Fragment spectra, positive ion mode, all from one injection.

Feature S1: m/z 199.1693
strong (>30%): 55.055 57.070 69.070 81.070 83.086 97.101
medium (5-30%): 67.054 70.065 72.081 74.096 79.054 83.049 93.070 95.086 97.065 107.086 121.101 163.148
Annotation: Level 2: 12-Hydroxy lauric acid | C12H24O3 | [M+H-H2O]+ | O=C(O)CCCCCCCCCCCO Ambiguous: 3-hydroxylauric acid fits too. Elutes at 0.1 min.
Peaks: 163.148 C12H19+; 121.101 C9H13+; 107.086 C8H11+; 97.101 C7H13+; 97.065 C6H9O+; 95.086 C7H11+; 93.070 C7H9+; 83.086 C6H11+; 83.049 C5H7O+; 81.070 C6H9+; 79.054 C6H7+; 69.070 C5H9+; 67.054 C5H7+; 57.070 C4H9+; 55.055 C4H7+

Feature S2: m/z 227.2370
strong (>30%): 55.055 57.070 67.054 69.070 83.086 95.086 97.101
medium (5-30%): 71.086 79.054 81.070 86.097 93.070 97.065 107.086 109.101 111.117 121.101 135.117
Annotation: Ion C15H31O+; neutral C15H30O, RDBE 1; structure open. Elutes at 0.1 min.
Peaks: 111.117 C8H15+; 109.101 C8H13+; 97.101 C7H13+; 95.086 C7H11+; 83.086 C6H11+; 81.070 C6H9+; 71.086 C5H11+; 69.070 C5H9+; 67.054 C5H7+; 57.070 C4H9+; 55.055 C4H7+

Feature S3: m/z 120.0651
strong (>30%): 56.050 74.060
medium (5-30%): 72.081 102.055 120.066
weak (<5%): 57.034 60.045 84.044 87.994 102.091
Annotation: Likely formula C4H9NO3 ([M+H]+, ion C4H10NO3+). Class: Carboxylic acids and derivatives. Elutes at 0.3 min.
Chance of each structure for C4H9NO3 [M+H]+: threonine, CC(O)C(N)C(=O)O: 16%; not listed: 84%
Peaks: 120.066 C4H10NO3+ (precursor); 102.055 C4H8NO2+; 84.044 C4H6NO+; 74.060 C3H8NO+; 56.050 C3H6N+

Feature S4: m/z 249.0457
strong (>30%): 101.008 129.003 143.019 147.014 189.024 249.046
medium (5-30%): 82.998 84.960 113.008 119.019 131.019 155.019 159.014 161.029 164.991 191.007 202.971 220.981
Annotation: Unassigned. Elutes at 0.3 min.

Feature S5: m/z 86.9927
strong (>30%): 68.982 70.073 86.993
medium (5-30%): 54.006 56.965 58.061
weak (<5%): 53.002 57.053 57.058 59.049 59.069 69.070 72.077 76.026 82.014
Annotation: No annotation. Elutes at 0.4 min.

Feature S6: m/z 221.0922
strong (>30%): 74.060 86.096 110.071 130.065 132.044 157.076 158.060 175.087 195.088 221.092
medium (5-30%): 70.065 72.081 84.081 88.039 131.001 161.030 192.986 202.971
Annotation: Composition C11H13N2O3+; not identified further. Elutes at 0.5 min.
Peaks: 221.092 C11H13N2O3+ (precursor); 175.087 C10H11N2O+; 158.060 C10H8NO+; 157.076 C10H9N2+; 132.044 C8H6NO+; 130.065 C9H8N+; 88.039 C3H6NO2+; 84.081 C5H10N+; 74.060 C3H8NO+; 70.065 C4H8N+

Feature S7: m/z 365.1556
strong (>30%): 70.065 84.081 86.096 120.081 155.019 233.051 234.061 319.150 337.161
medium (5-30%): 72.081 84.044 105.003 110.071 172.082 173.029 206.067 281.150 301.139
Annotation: Formula C14H24N2O9 ([M+H]+), rings plus double bonds: 4. No structure assigned. Elutes at 0.5 min.
Peaks: 337.161 C13H25N2O8+; 319.150 C13H23N2O7+; 301.139 C13H21N2O6+; 234.061 C8H12NO7+; 206.067 C7H12NO6+; 173.029 C3H9O8+; 155.019 C3H7O7+; 120.081 C8H10N+; 86.096 C5H12N+; 84.081 C5H10N+; 84.044 C4H6NO+; 72.081 C4H10N+; 70.065 C4H8N+

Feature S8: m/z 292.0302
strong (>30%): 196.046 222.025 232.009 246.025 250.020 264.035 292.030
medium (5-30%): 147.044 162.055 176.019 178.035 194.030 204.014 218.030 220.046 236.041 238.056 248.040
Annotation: C9H10NO10+ fits the precursor and fragments; [M+H]+ of C9H9NO10. Structure not assigned. Elutes at 0.6 min.
Peaks: 292.030 C9H10NO10+ (precursor); 264.035 C8H10NO9+; 250.020 C7H8NO9+; 248.040 C8H10NO8+; 246.025 C8H8NO8+; 236.041 C7H10NO8+; 232.009 C7H6NO8+; 222.025 C6H8NO8+; 220.046 C7H10NO7+; 218.030 C7H8NO7+; 204.014 C6H6NO7+; 194.030 C5H8NO7+; 178.035 C5H8NO6+; 176.019 C5H6NO6+

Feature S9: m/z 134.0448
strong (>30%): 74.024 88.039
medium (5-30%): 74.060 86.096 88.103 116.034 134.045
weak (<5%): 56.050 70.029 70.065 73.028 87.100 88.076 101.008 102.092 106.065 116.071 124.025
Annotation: C4H7NO4, [M+H]+: Aspartic acid or an isomer (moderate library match). NC(CC(=O)O)C(=O)O. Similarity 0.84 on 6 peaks. Elutes at 0.7 min.
Peaks: 134.045 C4H8NO4+ (precursor); 116.034 C4H6NO3+; 88.039 C3H6NO2+; 74.024 C2H4NO2+; 70.029 C3H4NO+

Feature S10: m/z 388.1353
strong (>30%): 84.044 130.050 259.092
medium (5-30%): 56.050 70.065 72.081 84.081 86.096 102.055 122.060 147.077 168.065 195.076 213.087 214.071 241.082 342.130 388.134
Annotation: Composition C15H22N3O9+; not identified further. Elutes at 0.8 min.
Peaks: 388.134 C15H22N3O9+ (precursor); 342.130 C14H20N3O7+; 259.092 C10H15N2O6+; 241.082 C10H13N2O5+; 214.071 C9H12NO5+; 213.087 C9H13N2O4+; 195.076 C9H11N2O3+; 168.065 C8H10NO3+; 147.077 C5H11N2O3+; 130.050 C5H8NO3+; 122.060 C7H8NO+; 102.055 C4H8NO2+; 86.096 C5H12N+; 84.081 C5H10N+; 84.044 C4H6NO+; 72.081 C4H10N+; 70.065 C4H8N+; 56.050 C3H6N+

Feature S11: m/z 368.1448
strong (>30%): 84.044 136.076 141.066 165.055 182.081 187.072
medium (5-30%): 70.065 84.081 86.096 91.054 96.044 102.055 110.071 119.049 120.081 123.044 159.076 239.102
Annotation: Likely formula C16H21N3O7 ([M+H]+, ion C16H22N3O7+). Elutes at 0.9 min.
Peaks: 239.102 C11H15N2O4+; 187.072 C7H11N2O4+; 182.081 C9H12NO3+; 165.055 C9H9O3+; 159.076 C6H11N2O3+; 141.066 C6H9N2O2+; 136.076 C8H10NO+; 123.044 C7H7O2+; 120.081 C8H10N+; 119.049 C8H7O+; 110.071 C5H8N3+; 102.055 C4H8NO2+; 96.044 C5H6NO+; 91.054 C7H7+; 86.096 C5H12N+; 84.081 C5H10N+; 84.044 C4H6NO+; 70.065 C4H8N+

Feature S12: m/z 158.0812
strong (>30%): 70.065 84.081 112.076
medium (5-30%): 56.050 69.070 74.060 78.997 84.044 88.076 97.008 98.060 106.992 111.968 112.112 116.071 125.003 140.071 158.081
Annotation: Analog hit: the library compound | CCCC(NC(C)=O)C(=O)O | [M+H]+ | delta -2.0157 | -H2. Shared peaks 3, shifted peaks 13. Ion C7H12NO3+, neutral C7H11NO3. The link is tentative. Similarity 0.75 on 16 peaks. Elutes at 0.9 min.
Peaks: 158.081 C7H12NO3+ (precursor); 140.071 C7H10NO2+; 116.071 C5H10NO2+; 112.076 C6H10NO+; 98.060 C5H8NO+; 84.081 C5H10N+; 84.044 C4H6NO+; 74.060 C3H8NO+; 70.065 C4H8N+; 69.070 C5H9+; 56.050 C3H6N+

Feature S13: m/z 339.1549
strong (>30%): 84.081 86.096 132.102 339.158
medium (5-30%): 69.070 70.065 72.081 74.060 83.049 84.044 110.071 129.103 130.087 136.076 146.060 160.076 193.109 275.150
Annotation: Best ion formula, uncertain: C16H23N2O6+. Class: Carboxylic acids and derivatives. Elutes at 1.0 min.
Peaks: 339.158 C16H23N2O6+ (precursor); 193.109 C11H15NO2+•; 160.076 C10H10NO+; 146.060 C9H8NO+; 136.076 C8H10NO+; 132.102 C6H14NO2+; 130.087 C6H12NO2+; 129.103 C6H13N2O+; 86.096 C5H12N+; 84.081 C5H10N+; 84.044 C4H6NO+; 83.049 C5H7O+; 74.060 C3H8NO+; 72.081 C4H10N+; 70.065 C4H8N+; 69.070 C5H9+

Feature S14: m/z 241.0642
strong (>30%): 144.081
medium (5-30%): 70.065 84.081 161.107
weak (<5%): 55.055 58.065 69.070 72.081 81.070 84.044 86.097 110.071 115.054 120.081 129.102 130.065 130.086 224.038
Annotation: Best ion formula, uncertain: C10H13N2O3S+. Elutes at 1.0 min.
Chance of each structure for C10H12N2O3S [M+H]+: 2-(1H-indol-3-yl)ethylsulfamic acid, O=S(=O)(O)NCCc1c[nH]c2ccccc12: 46%; not listed: 54%
Peaks: 161.107 C10H13N2+; 144.081 C10H10N+; 120.081 C8H10N+; 115.054 C9H7+; 84.081 C5H10N+; 70.065 C4H8N+

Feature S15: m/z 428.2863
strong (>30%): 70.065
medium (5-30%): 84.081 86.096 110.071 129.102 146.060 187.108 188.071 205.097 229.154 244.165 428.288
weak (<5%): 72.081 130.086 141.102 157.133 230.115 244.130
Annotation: Likely formula C20H37N5O5 ([M+H]+, ion C20H38N5O5+). Elutes at 1.3 min.
Peaks: 428.288 C20H38N5O5+ (precursor); 244.165 C11H22N3O3+; 244.130 C10H18N3O4+; 229.154 C11H21N2O3+; 205.097 C11H13N2O2+; 188.071 C11H10NO2+; 187.108 C8H15N2O3+; 146.060 C9H8NO+; 129.102 C6H13N2O+; 110.071 C5H8N3+; 86.096 C5H12N+; 84.081 C5H10N+; 70.065 C4H8N+

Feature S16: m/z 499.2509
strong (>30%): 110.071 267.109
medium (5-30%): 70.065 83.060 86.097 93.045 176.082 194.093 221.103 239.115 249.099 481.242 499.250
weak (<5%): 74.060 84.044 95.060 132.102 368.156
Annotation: Likely formula C21H34N6O8 ([M+H]+, ion C21H35N6O8+). Class: Polypeptides. Elutes at 1.4 min.
Chance of each structure for C21H34N6O8 [M+H]+: CC(C)CC(NC(=O)C(NC(=O)C(CCC(=O)O)NC(=O)C(N)Cc1cnc[nH]1)C(C)O)C(=O)O (in silico): 7%; CCC(C)C(NC(=O)C(NC(=O)C(CCC(=O)O)NC(=O)C(N)Cc1cnc[nH]1)C(C)O)C(=O)O (in silico): 7%; not listed: 86%
Peaks: 499.250 C21H35N6O8+ (precursor); 267.109 C11H15N4O4+; 249.099 C11H13N4O3+; 239.115 C10H15N4O3+; 221.103 C10H13N4O2+; 194.093 C9H12N3O2+; 176.082 C9H10N3O+; 110.071 C5H8N3+; 93.045 C5H5N2+; 86.097 C5H12N+; 83.060 C4H7N2+; 70.065 C4H8N+

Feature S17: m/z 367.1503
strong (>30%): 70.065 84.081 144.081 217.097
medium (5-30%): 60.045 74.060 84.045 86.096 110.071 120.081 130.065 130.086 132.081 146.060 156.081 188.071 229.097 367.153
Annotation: Likely formula C17H22N2O7 ([M+H]+, ion C17H23N2O7+). Elutes at 1.4 min.
Chance of each structure for C17H22N2O7 [M+H]+: Tryptophan 2-C-mannoside, NC(Cc1c(C2OC(CO)C(O)C(O)C2O)[nH]c2ccccc12)C(=O)O: 14%; O=C(O)C1Cc2c([nH]c3ccccc23)C(C(O)C(O)C(O)C(O)CO)N1: 8%; 1-beta-D-Glucopyranosyl-L-tryptophan, NC(Cc1cn(C2OC(CO)C(O)C(O)C2O)c2ccccc12)C(=O)O: 3%; not listed: 75%
Peaks: 367.153 C17H23N2O7+ (precursor); 229.097 C13H13N2O2+; 217.097 C12H13N2O2+; 188.071 C11H10NO2+; 156.081 C11H10N+; 146.060 C9H8NO+; 144.081 C10H10N+; 132.081 C9H10N+; 130.086 C6H12NO2+; 130.065 C9H8N+; 120.081 C8H10N+; 86.096 C5H12N+; 84.081 C5H10N+; 84.045 C4H6NO+; 74.060 C3H8NO+; 70.065 C4H8N+; 60.045 C2H6NO+

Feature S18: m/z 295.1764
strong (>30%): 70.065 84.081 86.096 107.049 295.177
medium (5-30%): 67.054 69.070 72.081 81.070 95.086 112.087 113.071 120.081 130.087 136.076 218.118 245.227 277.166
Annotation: Best ion formula, uncertain: C14H23N4O3+. Elutes at 1.5 min.
Peaks: 295.177 C14H23N4O3+ (precursor); 277.166 C14H21N4O2+; 218.118 C13H16NO2+; 136.076 C8H10NO+; 130.087 C6H12NO2+; 120.081 C8H10N+; 113.071 C5H9N2O+; 112.087 C5H10N3+; 107.049 C7H7O+; 95.086 C7H11+; 86.096 C5H12N+; 84.081 C5H10N+; 81.070 C6H9+; 72.081 C4H10N+; 70.065 C4H8N+; 69.070 C5H9+; 67.054 C5H7+

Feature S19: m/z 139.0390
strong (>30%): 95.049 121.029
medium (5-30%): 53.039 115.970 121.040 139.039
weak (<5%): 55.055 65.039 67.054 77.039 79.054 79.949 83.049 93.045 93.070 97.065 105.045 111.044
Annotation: Likely formula C7H6O3 ([M+H]+, ion C7H7O3+). Class: Benzene and substituted derivatives. Elutes at 1.8 min.
Chance of each structure for C7H6O3 [M+H]+: 4-Hydroxybenzoic acid, O=C(O)c1ccc(O)cc1: 40%; 3-hydroxybenzoic acid, O=C(O)c1cccc(O)c1: 12%; Salicylic acid, O=C(O)c1ccccc1O: 3%; not listed: 45%
Peaks: 139.039 C7H7O3+ (precursor); 121.029 C7H5O2+; 111.044 C6H7O2+; 95.049 C6H7O+; 53.039 C4H5+

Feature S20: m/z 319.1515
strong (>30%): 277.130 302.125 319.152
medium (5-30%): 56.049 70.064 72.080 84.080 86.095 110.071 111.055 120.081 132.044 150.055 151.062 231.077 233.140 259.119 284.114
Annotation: Ion C14H19N6O3+; neutral C14H18N6O3, RDBE 9; structure open. Elutes at 2.3 min.
Peaks: 319.152 C14H19N6O3+ (precursor); 302.125 C14H16N5O3+; 284.114 C14H14N5O2+; 277.130 C13H17N4O3+; 259.119 C13H15N4O2+; 233.140 C12H17N4O+; 231.077 C12H11N2O3+; 151.062 C6H7N4O+; 150.055 C8H8NO2+; 132.044 C8H6NO+; 120.081 C8H10N+; 111.055 C5H7N2O+; 110.071 C5H8N3+; 84.080 C5H10N+; 72.080 C4H10N+; 70.064 C4H8N+; 56.049 C3H6N+

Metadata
Sample origin: Mus musculus
Mass spectrometer: Q Exactive
Study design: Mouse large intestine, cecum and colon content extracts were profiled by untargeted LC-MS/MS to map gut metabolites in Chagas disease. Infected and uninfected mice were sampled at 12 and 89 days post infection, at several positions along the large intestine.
Sample metadata: material: colon contents; method: reverse phase C8, positive ESI, Q Exactive Plus, ddMS2; treatment: Trypanosoma cruzi infection; time: 89 days post infection
Title: Mice GIMap Large-Intestine Positive
